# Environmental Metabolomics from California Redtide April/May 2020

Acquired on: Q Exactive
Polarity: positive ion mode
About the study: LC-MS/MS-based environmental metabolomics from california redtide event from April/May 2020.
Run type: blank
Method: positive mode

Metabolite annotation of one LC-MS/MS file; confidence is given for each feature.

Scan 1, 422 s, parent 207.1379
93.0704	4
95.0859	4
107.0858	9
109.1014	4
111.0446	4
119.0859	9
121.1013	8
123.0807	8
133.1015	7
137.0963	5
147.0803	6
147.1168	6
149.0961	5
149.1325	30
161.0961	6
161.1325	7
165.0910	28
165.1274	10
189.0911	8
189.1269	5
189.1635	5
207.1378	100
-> Assigned ions: 165.1274 C11H17O+, 165.0910 C10H13O2+, 149.1325 C11H17+. Composition C13H19O2+; not identified further. Confidence 0.99.

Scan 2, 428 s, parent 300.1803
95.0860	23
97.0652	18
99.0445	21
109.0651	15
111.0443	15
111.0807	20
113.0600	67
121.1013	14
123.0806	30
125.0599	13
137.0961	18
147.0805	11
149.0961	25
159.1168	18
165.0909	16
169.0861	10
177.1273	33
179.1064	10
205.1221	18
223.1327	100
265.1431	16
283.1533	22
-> Fragment formulas: 223.1327 C13H19O3+, 177.1273 C12H17O+, 113.0600 C6H9O2+. C15H26NO5+; most likely C15H22O5 as [M+NH4]+. No structure assigned. Confidence 0.99.

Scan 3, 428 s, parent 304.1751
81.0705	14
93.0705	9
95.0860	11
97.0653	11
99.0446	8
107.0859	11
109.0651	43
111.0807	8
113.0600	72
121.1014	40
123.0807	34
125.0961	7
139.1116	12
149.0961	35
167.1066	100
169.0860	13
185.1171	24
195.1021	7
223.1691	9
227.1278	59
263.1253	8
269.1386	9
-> Assigned ions: 167.1066 C10H15O2+, 113.0600 C6H9O2+. C14H26NO6+; most likely C14H22O6 as [M+NH4]+. No structure assigned. Confidence 0.99.
